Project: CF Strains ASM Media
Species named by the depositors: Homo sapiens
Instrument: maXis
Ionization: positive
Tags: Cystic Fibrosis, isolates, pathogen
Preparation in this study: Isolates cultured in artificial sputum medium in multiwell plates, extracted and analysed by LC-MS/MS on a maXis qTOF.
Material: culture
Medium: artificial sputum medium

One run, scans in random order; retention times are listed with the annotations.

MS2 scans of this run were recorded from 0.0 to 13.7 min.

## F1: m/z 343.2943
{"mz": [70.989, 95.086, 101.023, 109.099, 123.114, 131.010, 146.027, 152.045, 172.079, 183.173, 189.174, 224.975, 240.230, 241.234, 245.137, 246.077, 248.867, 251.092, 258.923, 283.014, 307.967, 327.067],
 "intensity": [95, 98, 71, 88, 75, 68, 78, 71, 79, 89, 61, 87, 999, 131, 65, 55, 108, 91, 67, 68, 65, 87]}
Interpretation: Composition C19H39N2O3+; not identified further. Likely class: Carboxylic acids and derivatives. Confidence 0.99. Retention time: 5.4 min.
Fragment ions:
m/z 95.086 C7H11+
m/z 101.023 C4H5O3+
m/z 183.173 C12H23O+ (loss of C7H16N2O2)
m/z 240.230 C15H30NO+ (loss of C4H9NO2)

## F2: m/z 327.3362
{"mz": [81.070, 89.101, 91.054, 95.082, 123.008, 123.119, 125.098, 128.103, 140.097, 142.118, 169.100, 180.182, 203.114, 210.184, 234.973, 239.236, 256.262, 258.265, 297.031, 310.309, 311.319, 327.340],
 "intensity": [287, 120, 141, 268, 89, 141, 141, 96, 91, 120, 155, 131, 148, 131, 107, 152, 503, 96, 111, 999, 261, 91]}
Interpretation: Ion C20H43N2O+, likely [M+H]+ of C20H42N2O; structure open. Confidence 0.98. Retention time: 6.7 min.
Fragment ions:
m/z 81.070 C6H9+
m/z 91.054 C7H7+
m/z 239.236 C16H31O+ (loss of C4H12N2)
m/z 256.262 C16H34NO+ (loss of C4H9N)
m/z 310.309 C20H40NO+ (loss of NH3)
m/z 327.340 C20H43N2O+ (precursor)
Chance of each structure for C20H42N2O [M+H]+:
palmitoylputrescine, CCCCCCCCCCCCCCCC(=O)NCCCCN, p=0.14
N-(2-aminoethyl)octadecanamide, CCCCCCCCCCCCCCCCCC(=O)NCCN, p=0.06
4-amino-N-hexadecylbutanamide, CCCCCCCCCCCCCCCCNC(=O)CCCN, p=0.03
not listed, p=0.77

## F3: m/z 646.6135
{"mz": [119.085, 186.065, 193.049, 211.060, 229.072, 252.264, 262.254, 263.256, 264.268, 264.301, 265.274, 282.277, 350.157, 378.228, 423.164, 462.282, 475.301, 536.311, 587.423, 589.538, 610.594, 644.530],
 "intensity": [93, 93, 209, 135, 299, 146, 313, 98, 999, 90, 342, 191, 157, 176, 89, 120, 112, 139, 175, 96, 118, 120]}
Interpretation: [M+H]+ of Cer 42:3;O2, C42H79NO3 (rule-based lipid annotation). Retention time: 11.0 min.
Fragment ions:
m/z 119.085 C9H11+
m/z 262.254 C18H32N+
m/z 264.268 C18H34N+
m/z 610.594 C42H76NO+ (loss of 2 H2O)

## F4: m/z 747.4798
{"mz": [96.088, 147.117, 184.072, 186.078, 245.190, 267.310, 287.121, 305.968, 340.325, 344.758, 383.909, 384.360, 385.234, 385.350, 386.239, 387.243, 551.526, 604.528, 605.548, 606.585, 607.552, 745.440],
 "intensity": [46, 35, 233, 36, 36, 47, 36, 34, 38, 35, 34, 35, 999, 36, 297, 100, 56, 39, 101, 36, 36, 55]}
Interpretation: Composition C44H68NaO8+; not identified further. Likely class: Benzene and substituted derivatives. Confidence 0.96. Retention time: 9.2 min.
Fragment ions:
m/z 385.234 C22H34NaO4+

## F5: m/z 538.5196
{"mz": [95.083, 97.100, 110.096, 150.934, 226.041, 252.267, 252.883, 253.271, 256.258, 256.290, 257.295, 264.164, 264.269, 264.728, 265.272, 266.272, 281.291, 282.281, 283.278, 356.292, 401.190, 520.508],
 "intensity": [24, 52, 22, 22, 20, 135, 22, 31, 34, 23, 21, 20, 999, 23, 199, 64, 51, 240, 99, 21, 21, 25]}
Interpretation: Cer 18:1;O2/16:0, C34H67NO3, [M+H]+; ceramide by its class-specific fragments. Retention time: 12.5 min.
Fragment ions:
m/z 97.100 C7H13+
m/z 252.267 C17H34N+
m/z 264.269 C18H34N+
m/z 282.281 C18H36NO+

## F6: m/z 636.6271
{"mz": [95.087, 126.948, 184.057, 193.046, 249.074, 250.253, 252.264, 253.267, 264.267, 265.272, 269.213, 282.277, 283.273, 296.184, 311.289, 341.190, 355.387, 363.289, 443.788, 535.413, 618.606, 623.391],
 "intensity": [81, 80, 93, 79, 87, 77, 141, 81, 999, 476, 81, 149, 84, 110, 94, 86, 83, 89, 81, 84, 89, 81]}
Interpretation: Level 3: Cer 18:1;O2/23:0 | C41H81NO3 | [M+H]+. Double-bond positions are not determined. Retention time: 10.7 min.
Fragment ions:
m/z 95.087 C7H11+
m/z 250.253 C17H32N+
m/z 264.267 C18H34N+
m/z 282.277 C18H36NO+

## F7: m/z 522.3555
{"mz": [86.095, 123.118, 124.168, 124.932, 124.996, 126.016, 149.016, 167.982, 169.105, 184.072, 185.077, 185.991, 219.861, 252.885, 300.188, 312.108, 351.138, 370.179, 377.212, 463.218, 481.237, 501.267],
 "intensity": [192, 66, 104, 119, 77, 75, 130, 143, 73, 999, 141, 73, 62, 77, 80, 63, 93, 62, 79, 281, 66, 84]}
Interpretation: Composition C26H53NO7P+; not identified further. Likely class: Glycerophospholipids. Confidence 0.93. Retention time: 6.8 min.
Fragment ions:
m/z 377.212 C18H34O6P+ (loss of C8H19NO)

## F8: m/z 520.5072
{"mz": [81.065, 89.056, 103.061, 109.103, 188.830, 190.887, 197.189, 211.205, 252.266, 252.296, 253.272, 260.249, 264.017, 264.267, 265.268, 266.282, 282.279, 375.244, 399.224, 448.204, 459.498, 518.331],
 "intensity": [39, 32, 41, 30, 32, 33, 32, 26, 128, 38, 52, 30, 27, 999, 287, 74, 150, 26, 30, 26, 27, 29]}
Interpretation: ceramide; Cer 18:1;O2/16:0; C34H67NO3; [M+H-H2O]+. Retention time: 12.6 min.
Fragment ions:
m/z 264.267 C18H34N+
m/z 282.279 C18H36NO+
